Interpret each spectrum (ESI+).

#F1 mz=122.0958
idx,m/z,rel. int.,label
1,79.0572,44,
2,83.0602,22,
3,98.0060,51,
4,103.0552,31,
5,105.0693,1000,C8H9+ loss of NH3
6,106.0748,133,
7,107.0232,22,
8,122.0946,466,C8H12N+ precursor
Annotation?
The ion is C8H12N+. Estimated probability 1.00. Retention 5.5 min.

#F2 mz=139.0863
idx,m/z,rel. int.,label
1,87.9409,24,
2,92.0537,29,
3,93.0720,30,
4,98.0590,47,C5H8NO+ loss of C2H3N
5,99.9480,50,
6,109.0761,52,C6H9N2+ loss of CH2O
7,110.0602,34,C6H8NO+ loss of CH3N
8,111.9493,20,
9,115.9729,24,
10,121.0315,43,
11,121.0760,170,C7H9N2+ loss of H2O
12,139.0861,1000,C7H11N2O+ precursor
Annotation?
Likely formula C7H10N2O ([M+H]+, ion C7H11N2O+). Estimated probability 0.93. Retention 11.0 min.
Chance of each structure for C7H10N2O [M+H]+: [1-(1H-imidazol-5-yl)cyclopropyl]methanol, OCC1(c2cnc[nH]2)CC1 (0.14); 3-(2-methyl-1H-imidazol-5-yl)prop-2-en-1-ol, Cc1ncc(C=CCO)[nH]1 (0.09); [2-(methylamino)-3-pyridinyl]methanol, CNc1ncccc1CO (0.04); other (0.73)

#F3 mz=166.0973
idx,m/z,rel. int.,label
1,92.0602,83,
2,95.0605,64,C5H7N2+ loss of C3H5NO
3,109.0635,56,C7H9O+ loss of CH3N3
4,115.9653,49,
5,124.0858,954,C6H10N3+ loss of C2H2O
6,125.0715,49,C6H9N2O+ loss of C2H3N
7,125.1088,68,
8,134.0844,59,
9,148.0856,49,C8H10N3+ loss of H2O
10,149.0841,42,
11,166.0955,1000,C8H12N3O+ precursor
Annotation?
Likely formula C8H11N3O ([M+H]+, ion C8H12N3O+). Estimated probability 0.84. Retention 6.4 min.
Chance of each structure for C8H11N3O [M+H]+: CC(=O)Nc1cc(C)cc(N)n1 (in silico) (0.04); CC(=O)Nc1ccc(C)c(N)n1 (in silico) (0.03); CC(=O)Nc1nc(N)ccc1C (in silico) (0.03); other (0.90)

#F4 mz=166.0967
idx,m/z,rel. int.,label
1,81.0412,49,
2,83.0621,68,
3,84.0450,38,C4H6NO+ loss of C4H6N2
4,107.0609,83,C6H7N2+ loss of C2H5NO
5,123.0242,23,
6,124.0874,877,C6H10N3+ loss of C2H2O
7,125.0568,43,
8,125.0848,61,
9,126.0666,46,C5H8N3O+ loss of C3H4
10,126.0861,29,
11,126.1489,29,
12,138.0925,21,
13,148.0836,98,
14,149.0842,21,
15,149.1047,28,
16,150.0591,25,
17,166.0975,1000,C8H12N3O+ precursor
Identity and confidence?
Likely formula C8H11N3O ([M+H]+, ion C8H12N3O+). Estimated probability 0.97. Retention 9.1 min.

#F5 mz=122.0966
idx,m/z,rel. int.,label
1,95.0530,26,
2,103.0505,29,
3,105.0697,1000,C8H9+ loss of NH3
4,106.0738,78,
5,113.9585,21,
6,122.0959,294,C8H12N+ precursor
Annotation?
The ion is C8H12N+. Estimated probability 1.00. Retention 12.4 min.

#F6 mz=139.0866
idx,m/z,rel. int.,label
1,96.0569,39,
2,109.0677,49,
3,110.0850,69,
4,121.0125,39,
5,121.0307,35,
6,121.0548,51,
7,121.0754,388,C7H9N2+ loss of H2O
8,131.9632,33,
9,139.0878,1000,C7H11N2O+ precursor
Best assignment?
Likely formula C7H10N2O ([M+H]+, ion C7H11N2O+). Estimated probability 0.91. Retention 11.0 min.
Chance of each structure for C7H10N2O [M+H]+: (4-amino-5-methyl-3-pyridinyl)methanol, Cc1cncc(CO)c1N (0.12); (5-cyclopropyl-1H-imidazol-2-yl)methanol, OCc1ncc(C2CC2)[nH]1 (0.07); (2-cyclopropyl-1H-imidazol-5-yl)methanol, OCc1cnc(C2CC2)[nH]1 (0.06); other (0.75)

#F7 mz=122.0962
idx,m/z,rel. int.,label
1,89.0154,29,
2,98.0070,39,
3,105.0692,1000,C8H9+ loss of NH3
4,106.0739,24,
5,122.0928,140,
What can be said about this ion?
The ion is C8H12N+. Estimated probability 1.00. Retention 12.4 min.

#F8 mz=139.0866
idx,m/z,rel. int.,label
1,88.9522,66,
2,91.9450,84,
3,116.9696,70,
4,117.9604,108,
5,121.0495,84,
6,121.0759,711,C7H9N2+ loss of H2O
7,123.9672,52,
8,128.0215,80,
9,128.9544,136,
10,139.0865,1000,C7H11N2O+ precursor
Best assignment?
Likely formula C7H10N2O ([M+H]+, ion C7H11N2O+). Estimated probability 0.91. Retention 12.9 min.
Chance of each structure for C7H10N2O [M+H]+: (5-cyclopropyl-1H-imidazol-2-yl)methanol, OCc1ncc(C2CC2)[nH]1 (0.14); 6-methyl-6,7-dihydro-5H-pyrrolo[1,2-a]imidazol-7-ol, CC1Cn2ccnc2C1O (0.06); (2-cyclopropyl-1H-imidazol-5-yl)methanol, OCc1cnc(C2CC2)[nH]1 (0.05); other (0.75)

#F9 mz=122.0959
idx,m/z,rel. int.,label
1,83.0604,32,
2,105.0698,1000,C8H9+ loss of NH3
3,106.0721,68,
4,122.0955,294,C8H12N+ precursor
Identity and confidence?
The ion is C8H12N+. Likely class: Benzene and substituted derivatives. Estimated probability 1.00. Retention 5.5 min.

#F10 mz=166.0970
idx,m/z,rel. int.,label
1,83.0586,53,C4H7N2+ loss of C4H5NO
2,84.0444,18,
3,107.0601,67,C6H7N2+ loss of C2H5NO
4,108.0645,20,
5,108.0762,23,
6,121.0765,41,C7H9N2+ loss of CH3NO
7,122.0675,19,
8,124.0581,24,
9,124.0862,839,C6H10N3+ loss of C2H2O
10,125.0813,85,
11,126.0649,27,
12,126.0859,22,
13,127.0890,29,
14,139.1095,19,
15,148.0869,122,C8H10N3+ loss of H2O
16,149.0579,22,
17,149.0740,45,
18,150.0535,33,
19,151.0589,23,
20,166.0971,1000,C8H12N3O+ precursor
Which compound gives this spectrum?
Likely formula C8H11N3O ([M+H]+, ion C8H12N3O+). Estimated probability 0.97. Retention 9.1 min.

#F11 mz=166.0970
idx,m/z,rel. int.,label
1,81.0711,36,C6H9+ loss of C2H3N3O
2,82.0318,44,
3,84.0392,28,
4,107.0608,24,
5,120.0811,104,
6,123.0967,63,
7,124.0583,34,
8,124.0862,833,C6H10N3+ loss of C2H2O
9,125.0689,43,
10,125.0818,61,
11,148.0870,104,C8H10N3+ loss of H2O
12,151.9595,44,
13,152.0913,19,
14,166.0984,1000,C8H12N3O+ precursor
Best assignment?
Likely formula C8H11N3O ([M+H]+, ion C8H12N3O+). Estimated probability 0.95. Retention 8.0 min.
Chance of each structure for C8H11N3O [M+H]+: N-(4,6-dimethylpyrimidin-2-yl)acetamide, CC(=O)Nc1nc(C)cc(C)n1 (0.05); N-(2,5-dimethylpyrimidin-4-yl)acetamide, CC(=O)Nc1nc(C)ncc1C (in silico) (0.05); other (0.90)

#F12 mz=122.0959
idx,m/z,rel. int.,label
1,97.0254,25,
2,103.0536,97,
3,105.0690,1000,C8H9+ loss of NH3
4,106.0715,59,
5,110.0177,29,
6,122.0962,284,C8H12N+ precursor
Best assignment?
The ion is C8H12N+. Likely class: Benzene and substituted derivatives. Estimated probability 1.00. Retention 5.5 min.

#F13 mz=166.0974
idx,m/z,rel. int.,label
1,83.0600,19,
2,84.0420,22,
3,84.0821,19,
4,106.0687,35,
5,108.0770,20,
6,123.0883,27,
7,123.9801,30,
8,124.0574,19,
9,124.0869,867,C6H10N3+ loss of C2H2O
10,125.0829,103,
11,137.0741,33,
12,139.1247,23,
13,147.0757,24,
14,148.0849,75,C8H10N3+ loss of H2O
15,149.0804,18,
16,166.0971,1000,C8H12N3O+ precursor
Best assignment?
Likely formula C8H11N3O ([M+H]+, ion C8H12N3O+). Likely class: Organonitrogen compounds. Estimated probability 0.94. Retention 9.6 min.
Chance of each structure for C8H11N3O [M+H]+: N-(4,6-dimethylpyrimidin-2-yl)acetamide, CC(=O)Nc1nc(C)cc(C)n1 (0.05); N-(2,5-dimethylpyrimidin-4-yl)acetamide, CC(=O)Nc1nc(C)ncc1C (in silico) (0.05); other (0.90)

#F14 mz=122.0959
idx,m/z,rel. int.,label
1,79.0518,25,
2,103.0542,42,
3,105.0692,1000,C8H9+ loss of NH3
4,106.0729,49,
5,122.0968,254,C8H12N+ precursor
Identity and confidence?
The ion is C8H12N+. Estimated probability 1.00. Retention 5.5 min.

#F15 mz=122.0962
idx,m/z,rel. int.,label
1,78.0424,20,
2,105.0694,1000,C8H9+ loss of NH3
3,106.0732,52,
4,110.0144,22,
5,122.0980,330,
Which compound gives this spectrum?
The ion is C8H12N+. Likely class: Benzene and substituted derivatives. Estimated probability 1.00. Retention 12.3 min.

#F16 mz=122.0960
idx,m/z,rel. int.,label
1,103.0517,54,
2,105.0694,1000,C8H9+ loss of NH3
3,106.0713,77,
4,122.0966,166,C8H12N+ precursor
Annotation?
The ion is C8H12N+. Estimated probability 1.00. Retention 5.5 min.

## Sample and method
Source given for the study: Escherichia coli
Instrument: maXis 4G
Medium: tryptic soy broth
Material: culture supernatant
Extract: solid-phase extraction, methanol eluate
Data set: AMG Bloom Attack
Keywords: bacteria, cultures, bloom
Repository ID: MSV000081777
